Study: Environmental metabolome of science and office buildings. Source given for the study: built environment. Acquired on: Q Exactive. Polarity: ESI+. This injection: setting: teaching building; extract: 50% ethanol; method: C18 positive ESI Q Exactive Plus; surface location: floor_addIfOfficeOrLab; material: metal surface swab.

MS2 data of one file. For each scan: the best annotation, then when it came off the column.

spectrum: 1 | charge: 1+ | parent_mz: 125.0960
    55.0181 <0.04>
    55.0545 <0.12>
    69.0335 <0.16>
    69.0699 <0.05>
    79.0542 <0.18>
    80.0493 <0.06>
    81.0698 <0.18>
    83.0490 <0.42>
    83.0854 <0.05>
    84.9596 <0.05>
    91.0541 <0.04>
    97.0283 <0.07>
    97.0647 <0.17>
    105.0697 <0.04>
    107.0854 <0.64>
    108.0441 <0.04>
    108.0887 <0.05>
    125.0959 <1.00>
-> Ion formula C8H13O+; adduct and structure open. May be an in-source fragment. Retention 0.93 min.
Peak formulas, by exact mass: 125.0959 precursor | 107.0854 C8H11+ (loss of H2O) | 97.0647 C6H9O+ (loss of C2H4) | 91.0541 C7H7+ (loss of CH6O) | 83.0854 C6H11+ (loss of C2H2O) | 83.0490 C5H7O+ (loss of C3H6) | 81.0698 C6H9+ (loss of C2H4O) | 79.0542 C6H7+ (loss of C2H6O) | 69.0699 C5H9+ (loss of C3H4O) | 69.0335 C4H5O+ (loss of C4H8) | 55.0545 C4H7+ (loss of C4H6O) | 55.0181 C3H3O+ (loss of C5H10)

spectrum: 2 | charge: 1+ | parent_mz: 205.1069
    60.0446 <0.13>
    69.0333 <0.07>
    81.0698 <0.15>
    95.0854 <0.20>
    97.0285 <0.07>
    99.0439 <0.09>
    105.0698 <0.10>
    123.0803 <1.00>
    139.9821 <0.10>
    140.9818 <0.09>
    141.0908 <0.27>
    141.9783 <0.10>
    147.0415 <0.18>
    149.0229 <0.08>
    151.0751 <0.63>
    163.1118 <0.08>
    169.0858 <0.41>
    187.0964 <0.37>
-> Ion C9H17O5+, likely [M+H]+ of C9H16O5; structure open. Retention 1.29 min.
Peak formulas, by exact mass: 187.0964 C9H15O4+ (loss of H2O) | 169.0858 C9H13O3+ (loss of 2 H2O) | 151.0751 C9H11O2+ (loss of 3 H2O) | 141.0908 C8H13O2+ (loss of CH2O2 + H2O) | 123.0803 C8H11O+ (loss of CH6O4) | 105.0698 C8H9+ | 99.0439 C5H7O2+ | 97.0285 C5H5O2+ | 95.0854 C7H11+ | 81.0698 C6H9+ | 69.0333 C4H5O+

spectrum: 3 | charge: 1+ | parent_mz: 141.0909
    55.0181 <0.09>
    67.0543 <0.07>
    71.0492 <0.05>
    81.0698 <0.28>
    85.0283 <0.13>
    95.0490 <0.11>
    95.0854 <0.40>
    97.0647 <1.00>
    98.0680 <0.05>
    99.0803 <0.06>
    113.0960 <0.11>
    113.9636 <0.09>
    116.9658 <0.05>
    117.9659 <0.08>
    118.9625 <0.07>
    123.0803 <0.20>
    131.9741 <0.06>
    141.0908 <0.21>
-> Ion formula C8H13O2+; adduct and structure open. Retention 1.15 min.
Peak formulas, by exact mass: 141.0908 precursor | 123.0803 C8H11O+ (loss of H2O) | 113.0960 C7H13O+ (loss of CO) | 99.0803 C6H11O+ (loss of C2H2O) | 97.0647 C6H9O+ (loss of C2H4O) | 95.0854 C7H11+ (loss of CH2O2) | 95.0490 C6H7O+ (loss of C2H6O) | 85.0283 C4H5O2+ (loss of C4H8) | 81.0698 C6H9+ (loss of C2H4O2) | 71.0492 C4H7O+ (loss of C4H6O) | 67.0543 C5H7+ (loss of C3H6O2) | 55.0181 C3H3O+ (loss of C5H10O)

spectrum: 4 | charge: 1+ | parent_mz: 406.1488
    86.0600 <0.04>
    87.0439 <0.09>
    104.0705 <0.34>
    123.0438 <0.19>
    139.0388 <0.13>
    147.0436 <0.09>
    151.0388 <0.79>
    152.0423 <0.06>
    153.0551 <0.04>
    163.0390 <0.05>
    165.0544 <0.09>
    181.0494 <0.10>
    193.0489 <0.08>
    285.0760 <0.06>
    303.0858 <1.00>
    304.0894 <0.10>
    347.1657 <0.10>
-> Ion C20H24NO8+, likely [M+H]+ of C20H23NO8; structure open. Retention 1.40 min.
Peak formulas, by exact mass: 303.0858 C16H15O6+ | 285.0760 C16H13O5+ | 193.0489 C10H9O4+ | 181.0494 C9H9O4+ | 165.0544 C9H9O3+ | 163.0390 C9H7O3+ | 151.0388 C8H7O3+ | 147.0436 C9H7O2+ | 139.0388 C7H7O3+ | 123.0438 C7H7O2+ | 104.0705 C4H10NO2+ | 87.0439 C4H7O2+
Possible structures for C20H23NO8 [M+H]+ (probability): O=C(O)CCCNCc1c(O)cc(O)c2c1OC(c1ccc(O)c(O)c1)C(O)C2 (in silico), p=0.20 | other, p=0.80

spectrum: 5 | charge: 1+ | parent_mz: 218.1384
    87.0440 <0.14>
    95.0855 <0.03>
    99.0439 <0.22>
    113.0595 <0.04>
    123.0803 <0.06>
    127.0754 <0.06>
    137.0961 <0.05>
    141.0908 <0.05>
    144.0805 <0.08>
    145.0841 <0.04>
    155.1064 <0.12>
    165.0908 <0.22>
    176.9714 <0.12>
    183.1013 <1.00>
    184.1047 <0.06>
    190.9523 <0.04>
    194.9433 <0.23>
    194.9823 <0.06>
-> Ion formula C10H20NO4+; adduct and structure open. Retention 1.22 min.
Peak formulas, by exact mass: 183.1013 C10H15O3+ (loss of H2O + NH3) | 165.0908 C10H13O2+ (loss of 2 H2O + NH3) | 155.1064 C9H15O2+ (loss of CH5NO2) | 141.0908 C8H13O2+ (loss of C2H7NO2) | 137.0961 C9H13O+ (loss of CH7NO3) | 127.0754 C7H11O2+ (loss of C3H9NO2) | 123.0803 C8H11O+ (loss of C2H9NO3) | 99.0439 C5H7O2+ | 87.0440 C4H7O2+

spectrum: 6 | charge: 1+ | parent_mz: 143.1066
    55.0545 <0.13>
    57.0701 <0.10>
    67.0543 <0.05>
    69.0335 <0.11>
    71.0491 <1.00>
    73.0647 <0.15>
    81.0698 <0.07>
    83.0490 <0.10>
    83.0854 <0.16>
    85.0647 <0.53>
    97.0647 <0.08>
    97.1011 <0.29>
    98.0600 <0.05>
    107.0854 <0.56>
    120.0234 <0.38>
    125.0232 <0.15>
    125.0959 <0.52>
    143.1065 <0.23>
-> Ion formula C8H15O2+; adduct and structure open. Retention 1.00 min.
Peak formulas, by exact mass: 143.1065 precursor | 125.0959 C8H13O+ (loss of H2O) | 107.0854 C8H11+ (loss of 2 H2O) | 97.1011 C7H13+ (loss of CH2O2) | 97.0647 C6H9O+ (loss of C2H6O) | 85.0647 C5H9O+ (loss of C3H6O) | 83.0854 C6H11+ (loss of C2H4O2) | 83.0490 C5H7O+ (loss of C3H8O) | 81.0698 C6H9+ (loss of C2H6O2) | 73.0647 C4H9O+ (loss of C4H6O) | 71.0491 C4H7O+ (loss of C4H8O) | 69.0335 C4H5O+ (loss of C4H10O) | 67.0543 C5H7+ (loss of C3H8O2) | 57.0701 C4H9+ (loss of C4H6O2) | 55.0545 C4H7+ (loss of C4H8O2)

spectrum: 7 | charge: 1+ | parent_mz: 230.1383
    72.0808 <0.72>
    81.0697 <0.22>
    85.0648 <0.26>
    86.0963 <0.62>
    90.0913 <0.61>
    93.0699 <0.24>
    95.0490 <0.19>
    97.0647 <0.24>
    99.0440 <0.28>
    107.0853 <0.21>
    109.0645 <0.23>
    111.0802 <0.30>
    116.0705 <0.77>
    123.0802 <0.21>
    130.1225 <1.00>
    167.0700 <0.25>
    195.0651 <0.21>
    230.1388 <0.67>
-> Ion formula C11H20NO4+; adduct and structure open. Retention 0.96 min.
Peak formulas, by exact mass: 230.1388 precursor | 167.0700 C9H11O3+ (loss of C2H9NO) | 123.0802 C8H11O+ | 111.0802 C7H11O+ | 109.0645 C7H9O+ | 107.0853 C8H11+ | 99.0440 C5H7O2+ | 97.0647 C6H9O+ | 95.0490 C6H7O+ | 93.0699 C7H9+ | 85.0648 C5H9O+ | 81.0697 C6H9+

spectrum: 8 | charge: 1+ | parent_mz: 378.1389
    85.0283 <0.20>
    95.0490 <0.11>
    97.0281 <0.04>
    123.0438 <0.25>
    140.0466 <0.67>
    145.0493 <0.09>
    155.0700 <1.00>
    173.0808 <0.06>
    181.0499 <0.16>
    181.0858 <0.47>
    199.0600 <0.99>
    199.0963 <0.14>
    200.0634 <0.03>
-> [M+NH4]+ of C15H20O10: Glucosyringic acid, COc1cc(C(=O)O)cc(OC)c1OC1OC(CO)C(O)C(O)C1O, or an isomer much like it. Retention 0.85 min.
Peak formulas, by exact mass: 199.0963 C10H15O4+ | 199.0600 C9H11O5+ | 181.0858 C10H13O3+ | 181.0499 C9H9O4+ | 173.0808 C8H13O4+ | 155.0700 C8H11O3+ | 145.0493 C6H9O4+ | 140.0466 C7H8O3+• | 123.0438 C7H7O2+ | 95.0490 C6H7O+ | 85.0283 C4H5O2+
Possible structures for C15H20O10 [M+NH4]+ (probability): Glucosyringic acid, COc1cc(C(=O)O)cc(OC)c1OC1OC(CO)C(O)C(O)C1O, p=0.35 | Benzoic acid + 1O, 2MeO, O-Hex, COc1cc(C(=O)OC2OC(CO)C(O)C(O)C2O)cc(OC)c1O, p=0.18 | other, p=0.47

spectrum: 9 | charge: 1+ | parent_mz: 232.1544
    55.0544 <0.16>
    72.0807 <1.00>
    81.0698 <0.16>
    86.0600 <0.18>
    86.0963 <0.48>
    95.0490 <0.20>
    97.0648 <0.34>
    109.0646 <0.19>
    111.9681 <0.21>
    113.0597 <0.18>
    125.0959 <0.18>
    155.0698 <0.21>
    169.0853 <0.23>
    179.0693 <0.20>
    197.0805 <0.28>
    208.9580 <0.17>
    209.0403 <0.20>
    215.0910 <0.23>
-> Ion formula C11H22NO4+; adduct and structure open. Retention 0.82 min.
Peak formulas, by exact mass: 169.0853 C9H13O3+ (loss of C2H9NO) | 155.0698 C8H11O3+ (loss of C3H11NO) | 125.0959 C8H13O+ | 113.0597 C6H9O2+ | 109.0646 C7H9O+ | 97.0648 C6H9O+ | 95.0490 C6H7O+ | 86.0963 C5H12N+ | 86.0600 C4H8NO+ | 81.0698 C6H9+ | 72.0807 C4H10N+ | 55.0544 C4H7+

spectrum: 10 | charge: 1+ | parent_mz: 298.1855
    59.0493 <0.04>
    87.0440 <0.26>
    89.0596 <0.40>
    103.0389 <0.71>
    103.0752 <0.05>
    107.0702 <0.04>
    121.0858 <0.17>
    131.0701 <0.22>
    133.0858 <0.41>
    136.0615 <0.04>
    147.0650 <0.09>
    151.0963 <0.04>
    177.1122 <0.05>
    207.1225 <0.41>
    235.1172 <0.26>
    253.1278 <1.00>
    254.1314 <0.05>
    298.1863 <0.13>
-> Ion C12H28NO7+, likely [M+NH4]+ of C12H24O7; structure open. Retention 0.94 min.
Peak formulas, by exact mass: 298.1863 precursor | 253.1278 C10H21O7+ (loss of C2H7N) | 235.1172 C10H19O6+ (loss of C2H9NO) | 207.1225 C9H19O5+ (loss of C3H9NO2) | 177.1122 C8H17O4+ | 151.0963 C6H15O4+ | 147.0650 C6H11O4+ | 133.0858 C6H13O3+ | 131.0701 C6H11O3+ | 121.0858 C5H13O3+ | 103.0752 C5H11O2+ | 103.0389 C4H7O3+ | 89.0596 C4H9O2+ | 87.0440 C4H7O2+
Possible structures for C12H24O7 [M+NH4]+ (probability): CCOC(=O)COCCOCCOCCOCCO, p=0.48 | other, p=0.52

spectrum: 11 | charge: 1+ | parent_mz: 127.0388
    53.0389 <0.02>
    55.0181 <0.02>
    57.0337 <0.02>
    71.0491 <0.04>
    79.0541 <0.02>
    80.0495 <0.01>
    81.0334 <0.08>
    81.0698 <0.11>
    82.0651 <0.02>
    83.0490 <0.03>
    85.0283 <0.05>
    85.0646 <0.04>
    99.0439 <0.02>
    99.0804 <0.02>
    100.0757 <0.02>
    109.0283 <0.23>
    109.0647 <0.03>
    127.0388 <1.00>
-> Ion formula C6H7O3+; adduct and structure open. Retention 1.21 min.
Peak formulas, by exact mass: 127.0388 precursor | 109.0283 C6H5O2+ (loss of H2O) | 99.0439 C5H7O2+ (loss of CO) | 85.0283 C4H5O2+ (loss of C2H2O) | 83.0490 C5H7O+ (loss of CO2) | 81.0334 C5H5O+ (loss of CH2O2) | 71.0491 C4H7O+ (loss of C2O2) | 57.0337 C3H5O+ (loss of C3H2O2) | 55.0181 C3H3O+ (loss of C3H4O2) | 53.0389 C4H5+ (loss of C2H2O3)

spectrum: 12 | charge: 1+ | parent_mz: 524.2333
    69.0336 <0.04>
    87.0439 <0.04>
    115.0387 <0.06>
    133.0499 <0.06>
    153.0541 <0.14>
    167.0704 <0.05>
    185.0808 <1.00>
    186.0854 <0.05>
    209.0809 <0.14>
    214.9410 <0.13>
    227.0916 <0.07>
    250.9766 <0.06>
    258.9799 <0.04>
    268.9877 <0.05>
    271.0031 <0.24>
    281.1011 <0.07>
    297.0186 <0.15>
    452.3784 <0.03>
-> Ion C22H38NO13+, likely [M+NH4]+ of C22H34O13; structure open. Retention 1.35 min.
Peak formulas, by exact mass: 281.1011 C14H17O6+ | 227.0916 C11H15O5+ | 209.0809 C11H13O4+ | 185.0808 C9H13O4+ | 167.0704 C9H11O3+ | 153.0541 C8H9O3+ | 133.0499 C5H9O4+ | 115.0387 C5H7O3+ | 87.0439 C4H7O2+

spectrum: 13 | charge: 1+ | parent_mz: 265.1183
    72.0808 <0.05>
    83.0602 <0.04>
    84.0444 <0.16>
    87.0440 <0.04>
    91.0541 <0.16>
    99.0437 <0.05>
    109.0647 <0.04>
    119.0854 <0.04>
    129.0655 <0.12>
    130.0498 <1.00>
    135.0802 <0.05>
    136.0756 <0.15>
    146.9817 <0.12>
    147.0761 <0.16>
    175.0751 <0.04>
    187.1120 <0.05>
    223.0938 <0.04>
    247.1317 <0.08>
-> Formula C13H16N2O4, ion [M+H]+. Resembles Phenylacetylglutamine (NC(=O)CCC(NC(=O)Cc1ccccc1)C(=O)O) but not peak for peak; possibly an isomer. Retention 1.65 min.
Peak formulas, by exact mass: 147.0761 C5H11N2O3+ | 136.0756 C8H10NO+ | 130.0498 C5H8NO3+ | 129.0655 C5H9N2O2+ | 91.0541 C7H7+ | 84.0444 C4H6NO+ | 83.0602 C4H7N2+

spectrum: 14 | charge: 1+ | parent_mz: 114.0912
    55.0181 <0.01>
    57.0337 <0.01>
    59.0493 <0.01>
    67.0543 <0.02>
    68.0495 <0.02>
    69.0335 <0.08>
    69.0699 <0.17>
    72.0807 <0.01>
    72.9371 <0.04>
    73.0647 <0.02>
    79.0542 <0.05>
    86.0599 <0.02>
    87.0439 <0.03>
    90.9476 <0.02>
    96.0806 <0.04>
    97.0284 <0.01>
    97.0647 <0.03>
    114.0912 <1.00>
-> Ion formula C6H12NO+; adduct and structure open. Retention 1.47 min.
Peak formulas, by exact mass: 114.0912 precursor | 97.0647 C6H9O+ (loss of NH3) | 96.0806 C6H10N+ (loss of H2O) | 86.0599 C4H8NO+ (loss of C2H4) | 79.0542 C6H7+ (loss of H2O + NH3) | 73.0647 C4H9O+ (loss of C2H3N) | 72.0807 C4H10N+ (loss of C2H2O) | 69.0699 C5H9+ (loss of CH3NO) | 69.0335 C4H5O+ (loss of C2H7N) | 68.0495 C4H6N+ (loss of C2H6O) | 67.0543 C5H7+ (loss of CH5NO) | 59.0493 C3H7O+ (loss of C3H5N) | 57.0337 C3H5O+ (loss of C3H7N) | 55.0181 C3H3O+ (loss of C3H9N)

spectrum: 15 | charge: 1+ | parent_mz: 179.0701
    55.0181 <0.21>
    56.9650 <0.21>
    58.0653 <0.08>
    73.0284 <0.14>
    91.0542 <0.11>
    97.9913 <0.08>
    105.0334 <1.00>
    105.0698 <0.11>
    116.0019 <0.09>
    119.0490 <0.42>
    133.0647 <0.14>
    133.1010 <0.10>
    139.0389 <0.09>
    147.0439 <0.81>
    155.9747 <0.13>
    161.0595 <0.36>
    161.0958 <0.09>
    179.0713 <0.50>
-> Ion C10H11O3+, likely [M+H]+ of C10H10O3; structure open. Retention 1.53 min.
Peak formulas, by exact mass: 179.0713 precursor | 161.0595 C10H9O2+ (loss of H2O) | 147.0439 C9H7O2+ (loss of CH4O) | 139.0389 C7H7O3+ (loss of C3H4) | 133.0647 C9H9O+ (loss of CH2O2) | 119.0490 C8H7O+ (loss of C2H4O2) | 105.0698 C8H9+ (loss of C2H2O3) | 105.0334 C7H5O+ (loss of C3H6O2) | 91.0542 C7H7+ (loss of C3H4O3) | 73.0284 C3H5O2+ | 55.0181 C3H3O+

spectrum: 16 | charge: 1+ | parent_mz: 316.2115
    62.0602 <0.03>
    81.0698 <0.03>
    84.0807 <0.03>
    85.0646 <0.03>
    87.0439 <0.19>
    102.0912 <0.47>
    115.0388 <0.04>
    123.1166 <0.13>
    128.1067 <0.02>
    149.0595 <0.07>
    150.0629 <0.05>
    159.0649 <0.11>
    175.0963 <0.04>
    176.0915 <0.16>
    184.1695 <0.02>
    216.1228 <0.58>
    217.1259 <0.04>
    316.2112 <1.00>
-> Ion C16H30NO5+, likely [M+H]+ of C16H29NO5; structure open. Retention 1.21 min.
Peak formulas, by exact mass: 316.2112 precursor | 216.1228 C10H18NO4+ | 184.1695 C11H22NO+ | 176.0915 C7H14NO4+ | 175.0963 C8H15O4+ | 159.0649 C7H11O4+ | 149.0595 C9H9O2+ | 123.1166 C9H15+ | 115.0388 C5H7O3+ | 102.0912 C5H12NO+ | 87.0439 C4H7O2+ | 85.0646 C5H9O+ | 84.0807 C5H10N+ | 81.0698 C6H9+ | 62.0602 C2H8NO+
Possible structures for C16H29NO5 [M+H]+ (probability): COC(=O)CCC(=O)OCCN1C(C)(C)CC(O)CC1(C)C, p=0.49 | C=C(CC(=O)OC)OOCCN1C(C)(C)CC(O)CC1(C)C, p=0.06 | COC(=O)CCC(=O)OCCN1C(C)(C)CCC(O)C1(C)C, p=0.03 | other, p=0.42
